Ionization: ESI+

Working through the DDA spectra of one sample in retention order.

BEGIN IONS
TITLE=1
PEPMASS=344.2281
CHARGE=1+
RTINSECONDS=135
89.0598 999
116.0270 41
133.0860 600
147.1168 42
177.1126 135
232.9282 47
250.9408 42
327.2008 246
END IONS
[M+NH4]+ of C14H30O8: heptaethylene glycol, OCCOCCOCCOCCOCCOCCOCCO. Estimated probability 0.94.
Peaks: 89.0598 C4H9O2+; 133.0860 C6H13O3+; 147.1168 C11H15+; 177.1126 C8H17O4+; 327.2008 C14H31O8+ (NH3 lost)
Ranked candidates for C14H30O8 [M+NH4]+: heptaethylene glycol, OCCOCCOCCOCCOCCOCCOCCO: 0.94; something else: 0.06

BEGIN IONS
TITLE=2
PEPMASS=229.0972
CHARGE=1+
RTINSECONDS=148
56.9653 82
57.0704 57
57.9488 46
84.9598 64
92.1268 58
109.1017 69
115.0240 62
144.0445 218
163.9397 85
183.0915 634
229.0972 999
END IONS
Ion formula C13H13N2O2+; adduct and structure open. Estimated probability 0.99.
Peaks: 144.0445 C9H6NO+ (C4H7NO lost); 183.0915 C12H11N2+ (CH2O2 lost); 229.0972 C13H13N2O2+ (precursor)

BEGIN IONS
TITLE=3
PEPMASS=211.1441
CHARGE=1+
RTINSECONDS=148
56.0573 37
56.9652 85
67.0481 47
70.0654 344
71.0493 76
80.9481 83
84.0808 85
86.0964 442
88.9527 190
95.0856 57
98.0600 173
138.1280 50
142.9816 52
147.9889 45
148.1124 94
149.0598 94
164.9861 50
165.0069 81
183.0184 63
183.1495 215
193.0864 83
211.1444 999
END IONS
Ion formula C11H19N2O2+; adduct and structure open. Likely class: Carboxylic acids and derivatives. Estimated probability 1.00.
Peaks: 70.0654 C4H8N+; 71.0493 C4H7O+; 84.0808 C5H10N+; 86.0964 C5H12N+; 95.0856 C7H11+; 98.0600 C5H8NO+; 138.1280 C9H16N+ (C2H3NO2 lost); 148.1124 C10H14N+ (CH5NO2 lost); 183.1495 C10H19N2O+ (CO lost); 211.1444 C11H19N2O2+ (precursor)
Ranked candidates for C11H18N2O2 [M+H]+: Cyclo(proline-leucine), CC(C)CC1NC(=O)C2CCCN2C1=O: 0.12; something else: 0.88

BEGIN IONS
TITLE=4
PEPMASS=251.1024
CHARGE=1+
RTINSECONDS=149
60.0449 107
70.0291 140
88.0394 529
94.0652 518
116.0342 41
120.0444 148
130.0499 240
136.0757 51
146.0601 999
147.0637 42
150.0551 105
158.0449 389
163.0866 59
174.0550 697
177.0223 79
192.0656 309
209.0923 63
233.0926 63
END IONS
Level 2: C12H14N2O4 | [M+H]+ | CC(=O)NC(CC(=O)c1ccccc1N)C(=O)O Regioisomers cannot be ruled out by MS2.
Peaks: 60.0449 C2H6NO+; 70.0291 C3H4NO+; 88.0394 C3H6NO2+; 94.0652 C6H8N+; 116.0342 C4H6NO3+; 120.0444 C7H6NO+; 130.0499 C5H8NO3+; 136.0757 C8H10NO+; 146.0601 C9H8NO+; 150.0551 C8H8NO2+; 158.0449 C6H8NO4+ (C6H7N lost); 163.0866 C9H11N2O+ (C3H4O3 lost); 174.0550 C10H8NO2+ (C2H7NO2 lost); 192.0656 C10H10NO3+ (C2H5NO lost); 209.0923 C10H13N2O3+ (C2H2O lost); 233.0926 C12H13N2O3+ (H2O lost)

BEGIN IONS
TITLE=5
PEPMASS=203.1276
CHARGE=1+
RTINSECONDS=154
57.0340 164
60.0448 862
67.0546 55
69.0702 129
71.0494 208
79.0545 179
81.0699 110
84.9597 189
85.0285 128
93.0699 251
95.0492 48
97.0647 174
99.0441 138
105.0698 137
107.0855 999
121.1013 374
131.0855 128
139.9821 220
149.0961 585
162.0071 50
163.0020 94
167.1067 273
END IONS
Ion C10H19O4+, likely [M+H]+ of C10H18O4; structure open. Estimated probability 0.90.
Peaks: 57.0340 C3H5O+; 67.0546 C5H7+; 69.0702 C5H9+; 71.0494 C4H7O+; 79.0545 C6H7+; 81.0699 C6H9+; 85.0285 C4H5O2+; 93.0699 C7H9+; 95.0492 C6H7O+; 97.0647 C6H9O+; 99.0441 C5H7O2+; 105.0698 C8H9+ (C2H10O4 lost); 107.0855 C8H11+ (C2H8O4 lost); 121.1013 C9H13+ (CH6O4 lost); 131.0855 C10H11+ (H8O4 lost); 149.0961 C10H13O+ (3 H2O lost); 167.1067 C10H15O2+ (2 H2O lost)

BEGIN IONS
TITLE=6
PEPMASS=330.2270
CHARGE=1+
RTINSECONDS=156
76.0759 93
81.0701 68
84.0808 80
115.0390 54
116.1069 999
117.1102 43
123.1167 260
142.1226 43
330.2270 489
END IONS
Ion C17H32NO5+, likely [M+H]+ of C17H31NO5; structure open. Likely class: Fatty Acyls. Estimated probability 0.97.
Peaks: 76.0759 C3H10NO+; 81.0701 C6H9+; 84.0808 C5H10N+; 115.0390 C5H7O3+; 116.1069 C6H14NO+; 123.1167 C9H15+; 142.1226 C8H16NO+; 330.2270 C17H32NO5+ (precursor)
Ranked candidates for C17H31NO5 [M+H]+: COCCN1C(C)(C)CC(OC(=O)CCCC(=O)O)CC1(C)C (in silico): 0.09; COCCN1C(C)(C)CC(OC(=O)CCC(=O)OC)CC1(C)C (in silico): 0.06; something else: 0.85

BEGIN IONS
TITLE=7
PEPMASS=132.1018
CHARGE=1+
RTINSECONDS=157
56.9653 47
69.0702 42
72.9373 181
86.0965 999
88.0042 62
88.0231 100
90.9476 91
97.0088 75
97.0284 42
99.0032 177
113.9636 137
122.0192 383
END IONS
Ion C6H14NO2+, likely [M+H]+ of C6H13NO2; structure open. Likely class: Carboxylic acids and derivatives. Estimated probability 0.96.
Peaks: 69.0702 C5H9+ (CH5NO2 lost); 86.0965 C5H12N+ (CH2O2 lost)
Ranked candidates for C6H13NO2 [M+H]+: Leucine, CC(C)CC(N)C(=O)O: 0.28; Isoleucine, CCC(C)C(N)C(=O)O: 0.12; Norleucine, CCCCC(N)C(=O)O: 0.05; something else: 0.55

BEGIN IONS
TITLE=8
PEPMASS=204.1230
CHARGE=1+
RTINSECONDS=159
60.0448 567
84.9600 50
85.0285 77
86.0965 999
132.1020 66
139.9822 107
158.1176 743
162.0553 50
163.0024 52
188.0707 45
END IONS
Ion formula C9H18NO4+; adduct and structure open. Estimated probability 1.00.
Peaks: 60.0448 C2H6NO+; 85.0285 C4H5O2+; 86.0965 C5H12N+; 132.1020 C6H14NO2+ (C3H4O2 lost); 158.1176 C8H16NO2+ (CH2O2 lost)
